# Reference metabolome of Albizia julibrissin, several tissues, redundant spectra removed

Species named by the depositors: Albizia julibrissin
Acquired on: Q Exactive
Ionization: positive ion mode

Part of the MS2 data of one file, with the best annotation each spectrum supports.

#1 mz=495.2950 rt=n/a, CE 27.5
67.055	43	C5H7+
79.055	27	C6H7+
81.071	100	C6H9+
91.055	35	C7H7+
93.070	31	C7H9+
95.086	23	C7H11+
105.070	43	C8H9+
119.086	34	C9H11+
121.101	25	C9H13+
123.117	27	C9H15+
147.117	58	C11H15+
165.127	34	C11H17O+
267.159	35	C15H23O4+
495.297	26	C27H43O8+ precursor
Assignment: Ion formula C27H43O8+; adduct and structure open. Confidence 0.95.

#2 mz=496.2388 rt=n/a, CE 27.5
57.034	15	C3H5O+
69.034	17	C4H5O+
73.029	15	C3H5O2+
85.029	22	C4H5O2+
91.055	15	C7H7+
93.070	100	C7H9+
95.050	18	C6H7O+
97.029	19	C5H5O2+
115.039	16	C5H7O3+
121.101	98	C9H13+
139.112	16	C9H15O+
149.096	18	C10H13O+
167.107	62	C10H15O2+
281.139	23
Assignment: Likely formula C21H34O12 ([M+NH4]+, ion C21H38NO12+). Confidence 0.96.

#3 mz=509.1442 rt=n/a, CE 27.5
131.049	10	C9H7O+
132.057	9	C9H8O+•
177.055	6	C10H9O3+
192.078	12	C11H12O3+•
241.050	6	C14H9O4+
257.045	5	C14H9O5+
271.060	25	C15H11O5+
285.039	14	C15H9O6+
286.047	7	C15H10O6+•
297.040	5	C16H9O6+
299.055	9	C16H11O6+
327.050	6	C17H11O7+ (C10H14O3 lost)
491.137	15
509.145	100	C27H25O10+ precursor
Assignment: Likely formula C27H24O10 ([M+H]+, ion C27H25O10+). Confidence 0.99.
Ranked candidates for C27H24O10 [M+H]+: 0.13 COc1cc(C2Oc3cc(-c4cc(=O)c5ccc(O)cc5o4)cc(OC)c3OC2CO)cc(OC)c1O (in silico); 0.12 COc1ccc(-c2coc3c4c(ccc3c2=O)OC(c2cc(OC)c(O)c(OC)c2)C(CO)O4)cc1O; 0.03 COc1cc(C2Oc3cc(-c4cc(=O)c5c(O)cccc5o4)cc(OC)c3OC2CO)cc(OC)c1O (in silico); 0.72 something else

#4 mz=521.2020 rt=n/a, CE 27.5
103.055	54	C8H7+
105.070	3
131.049	100	C9H7O+
133.065	4
137.060	5	C8H9O2+
161.060	8	C10H9O2+
163.075	27	C10H11O2+
Assignment: Ion formula C26H33O11+; adduct and structure open. Confidence 1.00.

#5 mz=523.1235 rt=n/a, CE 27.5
131.049	7	C9H7O+
132.057	7	C9H8O+•
153.018	9	C7H5O4+
167.070	10	C9H11O3+
192.078	7	C11H12O3+•
203.034	5	C11H7O4+
229.049	8	C13H9O4+
257.045	12	C14H9O5+
285.039	37	C15H9O6+
313.034	11	C16H9O7+
314.041	5	C16H10O7+•
315.049	5	C16H11O7+
505.113	16	C27H21O10+ (H2O lost)
523.124	100	C27H23O11+ precursor
Assignment: Ion formula C27H23O11+; adduct and structure open. Confidence 1.00.

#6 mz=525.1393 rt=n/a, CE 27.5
131.049	7	C9H7O+
132.057	6	C9H8O+•
167.071	11	C9H11O3+
180.078	6	C10H12O3+•
181.049	16	C9H9O4+
191.070	5	C11H11O3+
192.078	10	C11H12O3+•
259.060	5	C14H11O5+
287.055	15	C15H11O6+
301.034	5	C15H9O7+
313.034	7	C16H9O7+
315.050	5	C16H11O7+
507.129	7	C27H23O10+ (H2O lost)
525.139	100	C27H25O11+ precursor
Assignment: Ion formula C27H25O11+; adduct and structure open. Confidence 1.00.

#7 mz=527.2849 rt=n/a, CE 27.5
67.055	36	C5H7+
79.055	46	C6H7+
81.071	34	C6H9+
91.055	38	C7H7+
93.070	61	C7H9+
105.070	40	C8H9+
107.086	33	C8H11+
119.086	38	C9H11+
121.101	30	C9H13+
133.101	33	C10H13+
147.117	35	C11H15+
241.195	33	C18H25+
259.206	70	C18H27O+
351.253	100	C21H35O4+ (C6H8O6 lost)
Assignment: Ion formula C27H43O10+; adduct and structure open. Confidence 0.99.

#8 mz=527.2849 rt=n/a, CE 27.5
55.055	33	C4H7+
67.055	32	C5H7+
69.034	28	C4H5O+
69.071	26	C5H9+
79.055	32	C6H7+
81.034	32	C5H5O+
81.071	39	C6H9+
85.029	25	C4H5O2+
91.055	29	C7H7+
93.070	29	C7H9+
97.029	26	C5H5O2+
97.102	21	C7H13+
291.195	100	C18H27O3+
365.232	30	C21H33O5+ (C6H10O5 lost)
Assignment: Ion formula C27H43O10+; adduct and structure open. Confidence 0.93.

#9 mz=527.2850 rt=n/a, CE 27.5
55.055	29	C4H7+
67.055	40	C5H7+
69.034	30	C4H5O+
69.071	29	C5H9+
79.055	47	C6H7+
81.034	37	C5H5O+
81.071	50	C6H9+
85.029	34	C4H5O2+
91.055	34	C7H7+
93.070	36	C7H9+
97.029	37	C5H5O2+
107.086	27	C8H11+
291.195	100	C18H27O3+
365.233	32	C21H33O5+ (C6H10O5 lost)
Assignment: Ion formula C27H43O10+; adduct and structure open. Confidence 0.93.

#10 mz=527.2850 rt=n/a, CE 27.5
67.055	100	C5H7+
69.034	42	C4H5O+
79.055	79	C6H7+
81.034	46	C5H5O+
81.071	94	C6H9+
85.029	47	C4H5O2+
91.055	92	C7H7+
93.070	68	C7H9+
105.070	67	C8H9+
107.086	50	C8H11+
109.102	60	C8H13+
133.101	91	C10H13+
151.112	59	C10H15O+
365.231	50
Assignment: Ion formula C27H43O10+; adduct and structure open. Confidence 0.94.

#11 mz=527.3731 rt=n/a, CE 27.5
55.055	15	C4H7+
67.055	27	C5H7+
79.055	18	C6H7+
81.071	31	C6H9+
91.055	21	C7H7+
93.070	20	C7H9+
95.086	16	C7H11+
105.070	21	C8H9+
131.086	23	C10H11+
143.086	17	C11H11+
145.101	19	C11H13+
157.101	15	C12H13+
435.325	19	C30H43O2+ (C3H8O3 lost)
527.373	100	C33H51O5+ precursor
Assignment: Ion formula C33H51O5+; adduct and structure open. Confidence 0.97.

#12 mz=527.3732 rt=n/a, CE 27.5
55.055	16	C4H7+
67.055	29	C5H7+
79.055	20	C6H7+
81.071	28	C6H9+
91.055	23	C7H7+
93.070	24	C7H9+
95.086	20	C7H11+
105.070	22	C8H9+
131.086	25	C10H11+
143.086	19	C11H11+
145.101	22	C11H13+
157.101	16	C12H13+
435.326	19	C30H43O2+ (C3H8O3 lost)
527.373	100	C33H51O5+ precursor
Assignment: Ion formula C33H51O5+; adduct and structure open. Confidence 0.97.

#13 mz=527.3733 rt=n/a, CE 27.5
67.055	38	C5H7+
79.055	23	C6H7+
81.071	34	C6H9+
91.055	25	C7H7+
93.070	24	C7H9+
95.086	19	C7H11+
105.070	22	C8H9+
119.086	22	C9H11+
131.086	28	C10H11+
143.086	21	C11H11+
145.101	20	C11H13+
157.101	17	C12H13+
435.327	19	C30H43O2+ (C3H8O3 lost)
527.373	100	C33H51O5+ precursor
Assignment: Ion formula C33H51O5+; adduct and structure open. Confidence 0.97.

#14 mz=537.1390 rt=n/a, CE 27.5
131.049	7	C9H7O+
132.057	5	C9H8O+•
167.034	10	C8H7O4+
167.070	11	C9H11O3+
192.078	6	C11H12O3+•
203.034	5	C11H7O4+
243.065	9	C14H11O4+
256.037	6	C14H8O5+•
271.060	15	C15H11O5+
299.055	41	C16H11O6+
327.050	12	C17H11O7+
328.058	5	C17H12O7+•
519.128	14	C28H23O10+ (H2O lost)
537.139	100	C28H25O11+ precursor
Assignment: Likely formula C28H24O11 ([M+H]+, ion C28H25O11+). Confidence 1.00.

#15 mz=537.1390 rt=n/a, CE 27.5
125.024	7	C6H5O3+
167.034	7	C8H7O4+
167.071	4
184.074	4
191.071	4
279.065	4	C17H11O4+
361.071	3
381.097	6	C21H17O7+ (C7H8O4 lost)
393.096	15	C22H17O7+ (C6H8O4 lost)
489.081	8	C26H17O10+ (C2H8O lost)
504.106	4
507.129	34	C27H23O10+ (CH2O lost)
519.129	100	C28H23O10+ (H2O lost)
537.140	41	C28H25O11+ precursor
Assignment: Tentative composition C28H25O11+. Confidence 0.81.

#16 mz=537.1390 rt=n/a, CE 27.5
131.049	3	C9H7O+
167.034	4	C8H7O4+
167.070	4	C9H11O3+
228.042	4	C13H8O4+•
256.037	4
271.060	14	C15H11O5+
284.032	13	C15H8O6+•
299.055	41	C16H11O6+
313.035	4	C16H9O7+
327.050	12	C17H11O7+
328.057	9	C17H12O7+•
329.065	7	C17H13O7+
519.129	11	C28H23O10+ (H2O lost)
537.139	100	C28H25O11+ precursor
Assignment: Ion formula C28H25O11+; adduct and structure open. Confidence 1.00.

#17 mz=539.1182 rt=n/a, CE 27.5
91.055	15	C7H7+
153.018	22	C7H5O4+
165.055	14	C9H9O3+
167.070	24	C9H11O3+
177.055	13	C10H9O3+
180.078	26	C10H12O3+•
255.029	36
283.024	100
311.019	22
313.034	48	C16H9O7+
491.097	38	C26H19O10+ (CH4O2 lost)
503.097	17	C27H19O10+ (2 H2O lost)
521.108	62	C27H21O11+ (H2O lost)
539.115	46	C27H23O12+ precursor
Assignment: Ion formula C27H23O12+; adduct and structure open. Confidence 0.99.

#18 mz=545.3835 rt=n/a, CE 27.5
55.055	45	C4H7+
67.055	85	C5H7+
79.055	62	C6H7+
81.071	74	C6H9+
83.086	28	C6H11+
91.055	44	C7H7+
93.070	53	C7H9+
95.086	51	C7H11+
105.070	49	C8H9+
107.086	37	C8H11+
119.086	33	C9H11+
131.085	29	C10H11+
527.374	63	C33H51O5+ (H2O lost)
545.383	100	C33H53O6+ precursor
Assignment: Ion formula C33H53O6+; adduct and structure open. Confidence 0.94.

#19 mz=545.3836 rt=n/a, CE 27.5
55.055	49	C4H7+
67.055	86	C5H7+
79.055	58	C6H7+
81.071	89	C6H9+
91.055	50	C7H7+
93.070	63	C7H9+
95.086	60	C7H11+
105.070	41	C8H9+
107.086	46	C8H11+
119.086	38	C9H11+
131.086	35	C10H11+
133.101	36	C10H13+
527.373	68	C33H51O5+ (H2O lost)
545.383	100	C33H53O6+ precursor
Assignment: Ion formula C33H53O6+; adduct and structure open. Confidence 0.94.

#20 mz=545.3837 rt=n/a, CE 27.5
55.055	48	C4H7+
67.055	90	C5H7+
79.055	62	C6H7+
81.071	79	C6H9+
91.055	47	C7H7+
93.070	58	C7H9+
95.086	53	C7H11+
105.070	44	C8H9+
107.086	39	C8H11+
109.102	32	C8H13+
119.086	38	C9H11+
131.086	35	C10H11+
527.373	64	C33H51O5+ (H2O lost)
545.386	100	C33H53O6+ precursor
Assignment: Ion formula C33H53O6+; adduct and structure open. Confidence 0.94.

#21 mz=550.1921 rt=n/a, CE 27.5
91.055	19	C7H7+
119.049	27	C8H7O+
147.044	26	C9H7O2+
175.039	43	C10H7O3+
207.065	100	C11H11O4+
Assignment: Ion formula C26H32NO12+; adduct and structure open. Class: Carboxylic acids and derivatives. Confidence 1.00.

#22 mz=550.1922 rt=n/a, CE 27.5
91.055	13	C7H7+
93.070	9	C7H9+
117.070	3
119.086	19	C9H11+
132.044	6	C8H6NO+
147.080	9	C10H11O+
165.091	4	C10H13O2+
178.050	56	C9H8NO3+
206.045	100	C10H8NO4+
532.182	4	C26H30NO11+ (H2O lost)
Assignment: Likely formula C26H31NO12 ([M+H]+, ion C26H32NO12+). Confidence 0.97.

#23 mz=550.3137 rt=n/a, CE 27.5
60.082	7	C3H10N+
71.074	4
86.097	35	C5H12N+
104.107	9	C5H14NO+
125.000	24	C2H6O4P+
184.073	100	C5H15NO4P+
Assignment: Ion formula C26H49NO9P+; adduct and structure open. Class: Glycerophospholipids. Confidence 0.93.

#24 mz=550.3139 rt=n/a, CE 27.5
60.082	16	C3H10N+
71.074	7
86.097	46	C5H12N+
98.985	4	H4O4P+
104.107	100	C5H14NO+
125.000	24	C2H6O4P+
184.073	87	C5H15NO4P+
532.304	8	C26H47NO8P+ (H2O lost)
550.314	25	C26H49NO9P+ precursor
Assignment: Ion formula C26H49NO9P+; adduct and structure open. Confidence 0.93.

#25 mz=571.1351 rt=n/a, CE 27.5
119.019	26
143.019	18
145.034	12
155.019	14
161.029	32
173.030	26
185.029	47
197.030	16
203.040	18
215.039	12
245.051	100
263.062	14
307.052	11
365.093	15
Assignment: No confident match or formula.

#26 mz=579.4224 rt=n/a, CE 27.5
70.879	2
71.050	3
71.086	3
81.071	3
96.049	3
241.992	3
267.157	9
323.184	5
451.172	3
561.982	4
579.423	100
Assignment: Unassigned.

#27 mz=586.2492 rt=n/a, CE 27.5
91.055	14	C7H7+
93.034	12	C6H5O+
93.070	11	C7H9+
95.050	8	C6H7O+
106.042	27	C7H6O+•
121.065	31	C8H9O+
121.101	8	C9H13+
149.060	50	C9H9O2+
153.091	13	C9H13O2+
161.059	9	C10H9O2+
177.055	26	C10H9O3+
181.086	25	C10H13O3+
191.070	13	C11H11O3+
209.081	100	C11H13O4+
Assignment: Ion formula C27H40NO13+; adduct and structure open. Confidence 1.00.

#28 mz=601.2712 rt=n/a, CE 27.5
60.045	7	C2H6NO+
69.034	8	C4H5O+
72.081	10	C4H10N+
85.029	20	C4H5O2+
97.029	9	C5H5O2+
114.103	21	C5H12N3+
119.049	9	C8H7O+
127.039	4	C6H7O3+
147.044	85	C9H7O2+
217.134	6	C13H17N2O+
218.118	6	C13H16NO2+
260.139	6	C14H18N3O2+
277.166	15	C14H21N4O2+
601.271	100	C26H41N4O12+ precursor
Assignment: Likely formula C26H40N4O12 ([M+H]+, ion C26H41N4O12+). Confidence 0.99.
Ranked candidates for C26H40N4O12 [M+H]+: 0.11 N=C(N)NCCCCNC(=O)C=Cc1ccc(OC2OC(CO)C(O)C(O)C2OC2OC(CO)C(O)C(O)C2O)cc1 (in silico); 0.89 something else

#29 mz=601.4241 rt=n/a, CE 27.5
81.071	49	C6H9+
91.055	62	C7H7+
93.070	85	C7H9+
105.070	95	C8H9+
107.086	87	C8H11+
119.086	100	C9H11+
121.101	96	C9H13+
131.086	47	C10H11+
133.101	74	C10H13+
143.086	44	C11H11+
145.101	86	C11H13+
157.101	54	C12H13+
159.117	46	C12H15+
167.107	79	C10H15O2+
Assignment: Ion formula C40H57O4+; adduct and structure open. Class: Prenol lipids. Confidence 0.99.

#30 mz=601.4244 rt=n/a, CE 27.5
67.055	48	C5H7+
81.071	51	C6H9+
91.055	56	C7H7+
93.070	95	C7H9+
95.086	42	C7H11+
105.070	100	C8H9+
107.086	78	C8H11+
119.086	82	C9H11+
121.101	92	C9H13+
131.086	48	C10H11+
133.101	67	C10H13+
143.086	42	C11H11+
145.101	71	C11H13+
157.101	61	C12H13+
Assignment: Ion formula C40H57O4+; adduct and structure open. Confidence 0.99.

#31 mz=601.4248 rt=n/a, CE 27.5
81.071	52	C6H9+
91.055	57	C7H7+
93.070	80	C7H9+
95.086	47	C7H11+
105.070	100	C8H9+
107.086	80	C8H11+
119.086	97	C9H11+
121.101	87	C9H13+
131.086	46	C10H11+
133.101	58	C10H13+
145.101	83	C11H13+
157.101	58	C12H13+
159.117	46	C12H15+
167.107	68	C10H15O2+
Assignment: Ion formula C40H57O4+; adduct and structure open. Confidence 0.99.

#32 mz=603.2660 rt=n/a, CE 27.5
69.034	3
72.082	14	C4H10N+
85.029	5	C4H5O2+
91.055	4	C7H7+
97.077	4
114.103	21	C5H12N3+
115.087	4	C5H11N2O+
119.049	14	C8H7O+
147.044	100	C9H7O2+
217.133	7	C13H17N2O+
218.117	13	C13H16NO2+
260.139	9	C14H18N3O2+
441.214	5	C23H29N4O5+ (C6H10O5 lost)
603.266	92	C29H39N4O10+ precursor
Assignment: Likely formula C29H38N4O10 ([M+H]+, ion C29H39N4O10+). Class: Organooxygen compounds. Confidence 0.98.

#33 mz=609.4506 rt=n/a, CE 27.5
55.055	15	C4H7+
67.055	29	C5H7+
79.055	21	C6H7+
81.070	31	C6H9+
91.055	22	C7H7+
93.070	20	C7H9+
95.086	22	C7H11+
105.070	19	C8H9+
107.086	15	C8H11+
119.086	17	C9H11+
131.086	16	C10H11+
143.086	14	C11H11+
145.101	14	C11H13+
609.451	100	C39H61O5+ precursor
Assignment: Ion formula C39H61O5+; adduct and structure open. Confidence 0.95.
